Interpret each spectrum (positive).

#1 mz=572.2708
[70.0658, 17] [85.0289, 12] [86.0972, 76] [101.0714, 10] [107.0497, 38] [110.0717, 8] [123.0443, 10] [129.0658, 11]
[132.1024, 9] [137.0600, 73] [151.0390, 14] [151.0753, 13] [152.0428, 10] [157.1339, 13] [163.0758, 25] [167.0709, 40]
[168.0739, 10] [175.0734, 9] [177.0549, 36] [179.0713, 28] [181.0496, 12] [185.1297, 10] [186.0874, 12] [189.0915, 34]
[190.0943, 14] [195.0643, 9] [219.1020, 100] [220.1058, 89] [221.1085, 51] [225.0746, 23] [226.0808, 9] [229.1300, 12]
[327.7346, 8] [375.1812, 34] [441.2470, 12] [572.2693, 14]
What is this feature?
Composition C27H42NO12+; not identified further. (p = 0.99). It comes off at 520 s.
Peaks: 85.0289 = C4H5O2+; 107.0497 = C7H7O+; 123.0443 = C7H7O2+; 137.0600 = C8H9O2+; 151.0390 = C8H7O3+; 151.0753 = C9H11O2+; 163.0758 = C10H11O2+; 167.0709 = C9H11O3+; 177.0549 = C10H9O3+; 179.0713 = C10H11O3+; 181.0496 = C9H9O4+; 189.0915 = C12H13O2+; 219.1020 = C13H15O3+; 375.1812 = C21H27O6+; 572.2693 = C27H42NO12+ precursor

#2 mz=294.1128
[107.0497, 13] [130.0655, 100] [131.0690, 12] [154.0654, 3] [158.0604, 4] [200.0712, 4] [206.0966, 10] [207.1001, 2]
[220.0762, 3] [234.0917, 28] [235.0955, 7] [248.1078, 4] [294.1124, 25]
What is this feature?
Likely formula C18H15NO3 ([M+H]+, ion C18H16NO3+). (p = 0.80). It comes off at 518 s.
Peaks: 107.0497 = C7H7O+; 130.0655 = C9H8N+; 158.0604 = C10H8NO+; 200.0712 = C12H10NO2+ (loss of C6H6O); 206.0966 = C15H12N+ (loss of C3H4O3); 234.0917 = C16H12NO+ (loss of C2H4O2); 248.1078 = C17H14NO+ (loss of CH2O2); 294.1124 = C18H16NO3+ precursor

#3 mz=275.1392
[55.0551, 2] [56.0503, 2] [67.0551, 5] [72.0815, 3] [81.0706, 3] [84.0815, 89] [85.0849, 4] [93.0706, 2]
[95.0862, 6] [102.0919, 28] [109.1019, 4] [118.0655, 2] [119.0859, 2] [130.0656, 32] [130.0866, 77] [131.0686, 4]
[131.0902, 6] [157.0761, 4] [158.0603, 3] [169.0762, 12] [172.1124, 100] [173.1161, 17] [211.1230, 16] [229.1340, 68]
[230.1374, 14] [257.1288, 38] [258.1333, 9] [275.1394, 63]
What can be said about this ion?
Likely formula C15H18N2O3 ([M+H]+, ion C15H19N2O3+). (p = 1.00). It comes off at 517 s.
Peaks: 67.0551 = C5H7+; 84.0815 = C5H10N+; 95.0862 = C7H11+; 102.0919 = C5H12NO+; 130.0656 = C9H8N+; 130.0866 = C6H12NO2+; 169.0762 = C11H9N2+; 172.1124 = C12H14N+; 211.1230 = C14H15N2+ (loss of CH2O2 + H2O); 229.1340 = C14H17N2O+ (loss of CH2O2); 257.1288 = C15H17N2O2+ (loss of H2O); 275.1394 = C15H19N2O3+ precursor

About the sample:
Organism: Cyrtopodium glutiniferum
Instrument: Q Exactive Plus
Preparation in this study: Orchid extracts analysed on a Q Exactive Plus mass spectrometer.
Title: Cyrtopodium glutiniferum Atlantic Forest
